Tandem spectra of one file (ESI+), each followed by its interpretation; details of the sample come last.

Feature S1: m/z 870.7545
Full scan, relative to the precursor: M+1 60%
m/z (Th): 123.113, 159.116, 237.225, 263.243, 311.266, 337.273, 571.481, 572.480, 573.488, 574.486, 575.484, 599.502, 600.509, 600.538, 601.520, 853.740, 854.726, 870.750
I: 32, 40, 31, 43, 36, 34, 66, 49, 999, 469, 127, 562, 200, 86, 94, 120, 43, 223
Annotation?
The ion is C55H100NO6+. Class: Glycerolipids. Retention time: 8.1 min. Collision energy 20.
Assigned peaks: m/z 870.750 precursor | m/z 854.726 C54H96NO6+ loss of CH4 | m/z 601.520 C39H69O4+ | m/z 600.538 C39H70NO3+ | m/z 599.502 C39H67O4+ | m/z 574.486 C36H64NO4+ | m/z 573.488 C37H65O4+

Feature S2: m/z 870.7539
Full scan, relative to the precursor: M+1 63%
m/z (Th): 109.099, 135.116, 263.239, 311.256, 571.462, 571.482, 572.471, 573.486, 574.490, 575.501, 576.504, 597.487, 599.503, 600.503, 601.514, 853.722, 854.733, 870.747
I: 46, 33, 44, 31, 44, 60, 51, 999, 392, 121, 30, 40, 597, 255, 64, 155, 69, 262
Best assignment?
Lipid: TG 52:5 (C55H96O6, [M+NH4]+). Sum composition; the individual chains are not resolved. Retention time: 8.1 min. Collision energy 20.
Assigned peaks: m/z 870.747 precursor | m/z 599.503 C39H67O4+ | m/z 575.501 C37H67O4+ | m/z 573.486 C37H65O4+ | m/z 572.471 C36H62NO4+

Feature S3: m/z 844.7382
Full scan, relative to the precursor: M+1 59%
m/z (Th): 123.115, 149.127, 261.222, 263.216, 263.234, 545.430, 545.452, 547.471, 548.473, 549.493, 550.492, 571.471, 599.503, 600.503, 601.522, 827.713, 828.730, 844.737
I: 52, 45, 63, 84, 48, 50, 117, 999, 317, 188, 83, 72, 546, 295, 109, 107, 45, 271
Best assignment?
Lipid: TG 50:4 (C53H94O6, [M+NH4]+). Retention time: 8.1 min. Collision energy 20.
Assigned peaks: m/z 844.737 precursor | m/z 827.713 C53H95O6+ loss of NH3 | m/z 601.522 C39H69O4+ | m/z 599.503 C39H67O4+ | m/z 571.471 C37H63O4+ | m/z 547.471 C35H63O4+ | m/z 261.222 C18H29O+

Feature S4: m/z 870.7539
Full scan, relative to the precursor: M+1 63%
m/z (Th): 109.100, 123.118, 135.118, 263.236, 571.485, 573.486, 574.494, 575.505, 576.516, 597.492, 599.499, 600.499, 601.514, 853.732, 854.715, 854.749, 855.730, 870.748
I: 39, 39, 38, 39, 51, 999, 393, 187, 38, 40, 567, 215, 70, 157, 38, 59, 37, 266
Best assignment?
The ion is C55H100NO6+. Class: Glycerolipids. Retention time: 8.1 min. Collision energy 20.
Assigned peaks: m/z 870.748 precursor | m/z 853.732 C55H97O6+ loss of NH3 | m/z 575.505 C37H67O4+ | m/z 574.494 C37H66O4+• | m/z 573.486 C37H65O4+

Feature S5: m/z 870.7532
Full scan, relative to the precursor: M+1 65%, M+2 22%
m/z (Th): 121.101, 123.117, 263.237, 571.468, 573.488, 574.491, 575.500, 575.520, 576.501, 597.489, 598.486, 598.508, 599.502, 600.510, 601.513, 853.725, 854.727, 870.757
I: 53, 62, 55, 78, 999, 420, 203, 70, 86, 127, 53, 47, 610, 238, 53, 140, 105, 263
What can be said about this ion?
[M+NH4]+ of TG 52:5, C55H96O6 (rule-based lipid annotation). Retention time: 8.1 min. Collision energy 20.
Assigned peaks: m/z 870.757 precursor | m/z 854.727 C54H96NO6+ loss of CH4 | m/z 853.725 C55H97O6+ loss of NH3 | m/z 600.510 C39H68O4+• | m/z 599.502 C39H67O4+ | m/z 598.486 C38H64NO4+ | m/z 597.489 C39H65O4+ | m/z 575.500 C37H67O4+ | m/z 573.488 C37H65O4+ | m/z 263.237 C18H31O+ | m/z 123.117 C9H15+ | m/z 121.101 C9H13+

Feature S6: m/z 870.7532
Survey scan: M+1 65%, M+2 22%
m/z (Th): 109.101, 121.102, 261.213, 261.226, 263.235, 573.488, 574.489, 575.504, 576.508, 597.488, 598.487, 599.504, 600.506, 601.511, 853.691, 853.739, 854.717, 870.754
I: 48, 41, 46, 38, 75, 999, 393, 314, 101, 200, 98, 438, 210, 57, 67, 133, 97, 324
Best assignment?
Level 3: TG 52:5 | C55H96O6 | [M+NH4]+. Only the total of carbons and double bonds is known. Retention time: 8.1 min. Collision energy 20.
Assigned peaks: m/z 870.754 precursor | m/z 599.504 C39H67O4+ | m/z 597.488 C39H65O4+ | m/z 575.504 C37H67O4+ | m/z 573.488 C37H65O4+ | m/z 263.235 C18H31O+ | m/z 121.102 C9H13+ | m/z 109.101 C8H13+

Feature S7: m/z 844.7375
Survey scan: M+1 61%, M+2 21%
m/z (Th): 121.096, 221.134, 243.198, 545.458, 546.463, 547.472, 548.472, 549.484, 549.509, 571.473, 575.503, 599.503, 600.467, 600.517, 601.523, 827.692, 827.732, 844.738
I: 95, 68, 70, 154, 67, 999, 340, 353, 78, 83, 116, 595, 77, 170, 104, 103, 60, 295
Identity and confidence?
[M+NH4]+ of TG 50:4, C53H94O6 (rule-based lipid annotation). Only the total of carbons and double bonds is known. Retention time: 8.1 min. Collision energy 20.
Assigned peaks: m/z 844.738 precursor | m/z 600.517 C35H70NO6+ | m/z 599.503 C39H67O4+ | m/z 575.503 C37H67O4+ | m/z 571.473 C37H63O4+ | m/z 547.472 C35H63O4+ | m/z 545.458 C35H61O4+ | m/z 221.134 C17H17+

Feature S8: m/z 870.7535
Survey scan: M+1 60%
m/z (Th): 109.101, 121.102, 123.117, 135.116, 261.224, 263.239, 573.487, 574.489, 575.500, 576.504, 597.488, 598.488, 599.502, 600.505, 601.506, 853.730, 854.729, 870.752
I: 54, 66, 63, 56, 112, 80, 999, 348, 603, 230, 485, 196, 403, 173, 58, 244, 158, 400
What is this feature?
[M+NH4]+ of TG 52:5, C55H96O6 (rule-based lipid annotation). Only the total of carbons and double bonds is known. Retention time: 8.2 min. Collision energy 20.
Assigned peaks: m/z 870.752 precursor | m/z 853.730 C55H97O6+ loss of NH3 | m/z 599.502 C39H67O4+ | m/z 597.488 C39H65O4+ | m/z 575.500 C37H67O4+ | m/z 573.487 C37H65O4+ | m/z 135.116 C10H15+ | m/z 123.117 C9H15+ | m/z 121.102 C9H13+ | m/z 109.101 C8H13+

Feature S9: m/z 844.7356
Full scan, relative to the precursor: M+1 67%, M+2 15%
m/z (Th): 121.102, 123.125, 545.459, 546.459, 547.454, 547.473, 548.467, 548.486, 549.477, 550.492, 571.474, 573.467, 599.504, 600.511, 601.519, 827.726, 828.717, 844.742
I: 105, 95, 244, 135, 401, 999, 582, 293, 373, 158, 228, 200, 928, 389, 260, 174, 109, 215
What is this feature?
The ion is C53H98NO6+. Class: Glycerolipids. Retention time: 8.2 min. Collision energy 20.
Assigned peaks: m/z 844.742 precursor | m/z 828.717 C53H96O6+• | m/z 601.519 C39H69O4+ | m/z 600.511 C39H68O4+• | m/z 599.504 C39H67O4+ | m/z 571.474 C37H63O4+ | m/z 549.477 C34H63NO4+• | m/z 548.486 C31H66NO6+ | m/z 548.467 C34H62NO4+ | m/z 547.473 C35H63O4+ | m/z 545.459 C35H61O4+ | m/z 121.102 C9H13+

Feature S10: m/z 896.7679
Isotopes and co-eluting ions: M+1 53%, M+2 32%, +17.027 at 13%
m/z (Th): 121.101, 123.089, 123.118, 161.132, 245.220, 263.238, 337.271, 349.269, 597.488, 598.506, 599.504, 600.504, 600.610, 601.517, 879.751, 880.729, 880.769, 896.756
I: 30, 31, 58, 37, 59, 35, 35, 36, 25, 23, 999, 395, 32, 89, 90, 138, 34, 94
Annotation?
triacylglycerol; TG 54:6; C57H98O6; [M+NH4]+. Sum composition; the individual chains are not resolved. Retention time: 8.2 min. Collision energy 20.
Assigned peaks: m/z 601.517 C39H69O4+ | m/z 599.504 C39H67O4+

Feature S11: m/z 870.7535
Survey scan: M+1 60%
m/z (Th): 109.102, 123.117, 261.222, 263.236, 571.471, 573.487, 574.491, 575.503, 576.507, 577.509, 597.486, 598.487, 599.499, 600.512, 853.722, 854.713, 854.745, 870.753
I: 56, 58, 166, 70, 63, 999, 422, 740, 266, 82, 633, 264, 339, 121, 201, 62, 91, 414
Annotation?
[M+NH4]+ of TG 52:5, C55H96O6 (rule-based lipid annotation). Retention time: 8.2 min. Collision energy 20.
Assigned peaks: m/z 870.753 precursor | m/z 600.512 C39H68O4+• | m/z 597.486 C39H65O4+ | m/z 575.503 C37H67O4+ | m/z 573.487 C37H65O4+ | m/z 571.471 C37H63O4+ | m/z 263.236 C18H31O+ | m/z 261.222 C18H29O+ | m/z 123.117 C9H15+ | m/z 109.102 C8H13+

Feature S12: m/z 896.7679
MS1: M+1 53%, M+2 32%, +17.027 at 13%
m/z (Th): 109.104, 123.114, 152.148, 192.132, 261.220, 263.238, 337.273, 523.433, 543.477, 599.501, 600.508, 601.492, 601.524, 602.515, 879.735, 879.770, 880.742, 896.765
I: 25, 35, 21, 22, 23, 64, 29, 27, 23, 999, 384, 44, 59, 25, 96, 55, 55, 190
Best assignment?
triacylglycerol; TG 54:6; C57H98O6; [M+NH4]+. Retention time: 8.2 min. Collision energy 20.
Assigned peaks: m/z 896.765 precursor | m/z 880.742 C56H98NO6+ loss of CH4 | m/z 600.508 C39H68O4+• | m/z 599.501 C39H67O4+ | m/z 263.238 C18H31O+

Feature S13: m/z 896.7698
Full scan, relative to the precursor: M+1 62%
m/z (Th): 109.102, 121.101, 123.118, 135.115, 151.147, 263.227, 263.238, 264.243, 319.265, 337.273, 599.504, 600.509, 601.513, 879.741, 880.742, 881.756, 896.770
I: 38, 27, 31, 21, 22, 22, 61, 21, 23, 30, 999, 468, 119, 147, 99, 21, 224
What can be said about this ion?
Level 3: TG 54:6 | C57H98O6 | [M+NH4]+. Retention time: 8.2 min. Collision energy 20.
Assigned peaks: m/z 896.770 precursor | m/z 880.742 C56H98NO6+ loss of CH4 | m/z 879.741 C57H99O6+ loss of NH3 | m/z 599.504 C39H67O4+ | m/z 263.238 C18H31O+

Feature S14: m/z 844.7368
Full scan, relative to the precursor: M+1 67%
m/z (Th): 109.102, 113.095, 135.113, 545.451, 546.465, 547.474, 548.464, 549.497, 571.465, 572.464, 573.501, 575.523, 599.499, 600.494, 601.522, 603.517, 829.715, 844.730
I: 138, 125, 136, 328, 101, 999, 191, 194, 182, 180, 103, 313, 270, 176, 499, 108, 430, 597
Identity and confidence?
The ion is best explained as C53H98NO6+. Retention time: 8.2 min. Collision energy 20.
Assigned peaks: m/z 844.730 precursor | m/z 829.715 C52H95NO6+• | m/z 601.522 C39H69O4+ | m/z 575.523 C34H71O6+ | m/z 572.464 C36H62NO4+ | m/z 548.464 C34H62NO4+ | m/z 547.474 C35H63O4+ | m/z 546.465 C35H62O4+• | m/z 113.095 C7H13O+ | m/z 109.102 C8H13+

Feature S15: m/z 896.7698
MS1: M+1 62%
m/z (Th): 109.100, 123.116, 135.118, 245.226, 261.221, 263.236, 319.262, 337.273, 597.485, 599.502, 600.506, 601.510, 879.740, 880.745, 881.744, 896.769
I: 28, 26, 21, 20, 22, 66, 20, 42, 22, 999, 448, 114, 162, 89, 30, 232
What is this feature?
Level 3: TG 54:6 | C57H98O6 | [M+NH4]+. Only the total of carbons and double bonds is known. Retention time: 8.2 min. Collision energy 20.
Assigned peaks: m/z 896.769 precursor | m/z 879.740 C57H99O6+ loss of NH3 | m/z 599.502 C39H67O4+ | m/z 337.273 C21H37O3+ | m/z 263.236 C18H31O+

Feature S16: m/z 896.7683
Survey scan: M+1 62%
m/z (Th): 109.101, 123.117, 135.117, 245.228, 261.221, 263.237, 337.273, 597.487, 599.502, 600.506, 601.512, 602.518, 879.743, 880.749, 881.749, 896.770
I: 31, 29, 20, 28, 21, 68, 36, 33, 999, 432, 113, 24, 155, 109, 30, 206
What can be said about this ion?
[M+NH4]+ of TG 54:6, C57H98O6 (rule-based lipid annotation). Retention time: 8.2 min. Collision energy 20.
Assigned peaks: m/z 896.770 precursor | m/z 880.749 C57H100O6+• | m/z 879.743 C57H99O6+ loss of NH3 | m/z 599.502 C39H67O4+ | m/z 263.237 C18H31O+

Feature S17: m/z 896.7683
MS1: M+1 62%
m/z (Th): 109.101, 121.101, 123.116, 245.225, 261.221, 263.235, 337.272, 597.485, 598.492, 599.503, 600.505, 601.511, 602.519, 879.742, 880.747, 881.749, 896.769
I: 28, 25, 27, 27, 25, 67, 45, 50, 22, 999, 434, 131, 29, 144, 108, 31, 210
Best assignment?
[M+NH4]+ of TG 54:6, C57H98O6 (rule-based lipid annotation). Retention time: 8.2 min. Collision energy 20.
Assigned peaks: m/z 896.769 precursor | m/z 880.747 C57H100O6+• | m/z 879.742 C57H99O6+ loss of NH3 | m/z 599.503 C39H67O4+ | m/z 597.485 C39H65O4+ | m/z 263.235 C18H31O+

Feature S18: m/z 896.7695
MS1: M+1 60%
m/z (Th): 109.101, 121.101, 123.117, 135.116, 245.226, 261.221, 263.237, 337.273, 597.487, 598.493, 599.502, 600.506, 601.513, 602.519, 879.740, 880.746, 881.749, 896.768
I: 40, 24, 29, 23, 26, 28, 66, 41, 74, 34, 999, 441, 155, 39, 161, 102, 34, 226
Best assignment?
Lipid: TG 54:6 (C57H98O6, [M+NH4]+). Sum composition; the individual chains are not resolved. Retention time: 8.2 min. Collision energy 20.
Assigned peaks: m/z 896.768 precursor | m/z 879.740 C57H99O6+ loss of NH3 | m/z 599.502 C39H67O4+ | m/z 597.487 C39H65O4+ | m/z 337.273 C21H37O3+ | m/z 263.237 C18H31O+ | m/z 109.101 C8H13+

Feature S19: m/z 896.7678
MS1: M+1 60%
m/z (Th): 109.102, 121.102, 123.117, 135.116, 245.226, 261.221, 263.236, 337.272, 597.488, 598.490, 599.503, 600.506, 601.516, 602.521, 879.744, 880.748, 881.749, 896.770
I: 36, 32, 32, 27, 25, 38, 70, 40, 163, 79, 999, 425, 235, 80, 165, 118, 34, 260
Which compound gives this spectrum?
Level 3: TG 54:6 | C57H98O6 | [M+NH4]+. Sum composition; the individual chains are not resolved. Retention time: 8.3 min. Collision energy 20.
Assigned peaks: m/z 896.770 precursor | m/z 880.748 C57H100O6+• | m/z 879.744 C57H99O6+ loss of NH3 | m/z 601.516 C39H69O4+ | m/z 599.503 C39H67O4+ | m/z 597.488 C39H65O4+ | m/z 263.236 C18H31O+

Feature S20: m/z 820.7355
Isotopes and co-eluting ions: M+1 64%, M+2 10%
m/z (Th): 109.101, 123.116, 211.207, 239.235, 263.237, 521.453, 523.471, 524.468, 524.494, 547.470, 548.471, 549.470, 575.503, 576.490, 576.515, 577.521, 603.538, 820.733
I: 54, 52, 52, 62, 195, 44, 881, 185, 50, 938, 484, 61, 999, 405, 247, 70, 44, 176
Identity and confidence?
[M+NH4]+ of TG 48:2, C51H94O6 (rule-based lipid annotation). Sum composition; the individual chains are not resolved. Retention time: 8.3 min. Collision energy 20.
Assigned peaks: m/z 820.733 precursor | m/z 603.538 C39H71O4+ | m/z 575.503 C37H67O4+ | m/z 547.470 C35H63O4+ | m/z 524.468 C32H62NO4+ | m/z 523.471 C33H63O4+ | m/z 263.237 C18H31O+ | m/z 123.116 C9H15+ | m/z 109.101 C8H13+

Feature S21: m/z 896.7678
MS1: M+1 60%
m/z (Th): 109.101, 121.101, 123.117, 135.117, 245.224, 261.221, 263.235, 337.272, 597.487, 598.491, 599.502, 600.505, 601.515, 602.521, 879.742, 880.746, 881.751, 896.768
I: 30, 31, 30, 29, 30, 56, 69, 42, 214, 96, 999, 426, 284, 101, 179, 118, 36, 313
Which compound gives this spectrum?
[M+NH4]+ of TG 54:6, C57H98O6 (rule-based lipid annotation). Retention time: 8.3 min. Collision energy 20.
Assigned peaks: m/z 896.768 precursor | m/z 879.742 C57H99O6+ loss of NH3 | m/z 599.502 C39H67O4+ | m/z 597.487 C39H65O4+ | m/z 337.272 C21H37O3+ | m/z 261.221 C18H29O+

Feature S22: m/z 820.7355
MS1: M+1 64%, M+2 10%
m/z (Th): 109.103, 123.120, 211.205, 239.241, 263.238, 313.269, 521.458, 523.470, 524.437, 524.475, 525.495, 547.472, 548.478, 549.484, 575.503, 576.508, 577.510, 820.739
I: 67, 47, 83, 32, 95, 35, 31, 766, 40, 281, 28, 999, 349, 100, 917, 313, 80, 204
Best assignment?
triacylglycerol; TG 48:2; C51H94O6; [M+NH4]+. Sum composition; the individual chains are not resolved. Retention time: 8.3 min. Collision energy 20.
Assigned peaks: m/z 820.739 precursor | m/z 575.503 C37H67O4+ | m/z 547.472 C35H63O4+ | m/z 523.470 C33H63O4+ | m/z 263.238 C18H31O+ | m/z 211.205 C14H27O+

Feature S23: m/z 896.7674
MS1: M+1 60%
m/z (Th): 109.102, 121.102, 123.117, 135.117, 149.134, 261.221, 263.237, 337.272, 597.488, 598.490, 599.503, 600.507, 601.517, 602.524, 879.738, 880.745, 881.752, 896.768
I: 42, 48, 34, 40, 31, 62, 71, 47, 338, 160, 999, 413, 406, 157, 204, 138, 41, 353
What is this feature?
[M+NH4]+ of TG 54:6, C57H98O6 (rule-based lipid annotation). Retention time: 8.3 min. Collision energy 20.
Assigned peaks: m/z 896.768 precursor | m/z 602.524 C39H70O4+• | m/z 601.517 C39H69O4+ | m/z 599.503 C39H67O4+ | m/z 597.488 C39H65O4+ | m/z 337.272 C21H37O3+ | m/z 263.237 C18H31O+ | m/z 261.221 C18H29O+ | m/z 135.117 C10H15+ | m/z 109.102 C8H13+

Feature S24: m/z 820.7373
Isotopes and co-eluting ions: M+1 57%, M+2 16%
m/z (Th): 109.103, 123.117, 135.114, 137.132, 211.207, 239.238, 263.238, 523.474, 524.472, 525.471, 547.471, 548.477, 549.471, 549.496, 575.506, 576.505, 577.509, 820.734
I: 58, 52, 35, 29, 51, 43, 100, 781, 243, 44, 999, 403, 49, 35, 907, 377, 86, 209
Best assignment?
[M+NH4]+ of TG 48:2, C51H94O6 (rule-based lipid annotation). Only the total of carbons and double bonds is known. Retention time: 8.3 min. Collision energy 20.
Assigned peaks: m/z 820.734 precursor | m/z 575.506 C37H67O4+ | m/z 547.471 C35H63O4+ | m/z 523.474 C33H63O4+ | m/z 263.238 C18H31O+ | m/z 239.238 C16H31O+ | m/z 123.117 C9H15+

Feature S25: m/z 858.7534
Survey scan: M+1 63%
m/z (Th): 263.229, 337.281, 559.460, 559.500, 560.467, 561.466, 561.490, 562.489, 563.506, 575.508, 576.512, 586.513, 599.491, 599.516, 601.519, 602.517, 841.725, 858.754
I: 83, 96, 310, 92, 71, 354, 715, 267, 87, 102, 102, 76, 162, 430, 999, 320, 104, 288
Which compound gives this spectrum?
The ion is C54H100NO6+. Class: Glycerolipids. Retention time: 8.3 min. Collision energy 20.
Assigned peaks: m/z 858.754 precursor | m/z 841.725 C54H97O6+ loss of NH3 | m/z 602.517 C38H68NO4+ | m/z 601.519 C39H69O4+ | m/z 599.491 C38H65NO4+• | m/z 576.512 C37H68O4+• | m/z 563.506 C36H67O4+ | m/z 561.490 C36H65O4+ | m/z 560.467 C35H62NO4+ | m/z 559.460 C35H61NO4+•

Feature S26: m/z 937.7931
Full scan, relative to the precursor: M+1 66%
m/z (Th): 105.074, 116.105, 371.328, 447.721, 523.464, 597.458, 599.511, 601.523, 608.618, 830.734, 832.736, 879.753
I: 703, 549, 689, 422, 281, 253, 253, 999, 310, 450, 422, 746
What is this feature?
The ion is C59H105N2O6+. Another ion of the same compound would help confirm this. Retention time: 8.3 min. Collision energy 20.
Assigned peaks: m/z 879.753 C56H99N2O5+ loss of C3H6O | m/z 832.736 C52H98NO6+ | m/z 523.464 C35H59N2O+ | m/z 371.328 C21H43N2O3+

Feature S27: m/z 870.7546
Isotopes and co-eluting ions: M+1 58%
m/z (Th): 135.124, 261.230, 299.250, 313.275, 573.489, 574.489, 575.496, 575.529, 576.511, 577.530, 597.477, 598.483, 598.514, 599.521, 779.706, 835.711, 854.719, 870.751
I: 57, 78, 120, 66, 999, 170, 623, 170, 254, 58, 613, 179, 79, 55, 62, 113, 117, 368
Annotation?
The ion is C55H100NO6+. Class: Glycerolipids. Retention time: 8.3 min. Collision energy 20.
Assigned peaks: m/z 870.751 precursor | m/z 854.719 C54H96NO6+ loss of CH4 | m/z 598.483 C38H64NO4+ | m/z 597.477 C38H63NO4+• | m/z 576.511 C37H68O4+• | m/z 575.529 C37H69NO3+• | m/z 573.489 C37H65O4+ | m/z 313.275 C19H37O3+

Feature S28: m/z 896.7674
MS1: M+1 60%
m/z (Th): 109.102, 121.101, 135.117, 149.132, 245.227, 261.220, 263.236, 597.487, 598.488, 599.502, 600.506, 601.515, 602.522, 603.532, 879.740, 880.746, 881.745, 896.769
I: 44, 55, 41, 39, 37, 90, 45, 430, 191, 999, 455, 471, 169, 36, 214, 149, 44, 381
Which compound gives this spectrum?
Lipid: TG 54:6 (C57H98O6, [M+NH4]+). Retention time: 8.3 min. Collision energy 20.
Assigned peaks: m/z 896.769 precursor | m/z 879.740 C57H99O6+ loss of NH3 | m/z 599.502 C39H67O4+ | m/z 597.487 C39H65O4+ | m/z 263.236 C18H31O+ | m/z 261.220 C18H29O+ | m/z 135.117 C10H15+ | m/z 121.101 C9H13+ | m/z 109.102 C8H13+

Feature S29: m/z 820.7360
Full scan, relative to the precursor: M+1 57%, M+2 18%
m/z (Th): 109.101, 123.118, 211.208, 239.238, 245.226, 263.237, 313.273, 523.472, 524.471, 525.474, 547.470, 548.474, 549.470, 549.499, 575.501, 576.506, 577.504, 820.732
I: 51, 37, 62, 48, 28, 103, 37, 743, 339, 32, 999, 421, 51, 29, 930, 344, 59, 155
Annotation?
The ion is C51H98NO6+. Class: Glycerolipids. Retention time: 8.3 min. Collision energy 20.
Assigned peaks: m/z 820.732 precursor | m/z 575.501 C37H67O4+ | m/z 547.470 C35H63O4+ | m/z 524.471 C32H62NO4+ | m/z 523.472 C33H63O4+ | m/z 263.237 C18H31O+ | m/z 239.238 C16H31O+ | m/z 109.101 C8H13+

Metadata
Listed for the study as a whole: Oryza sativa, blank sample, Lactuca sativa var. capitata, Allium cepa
Acquired on: Waters Xevo G2 Q-Tof
Sample metadata: organism: Oryza sativa; cultivar: Tachisuzuka; tissue: caryopsis
Title: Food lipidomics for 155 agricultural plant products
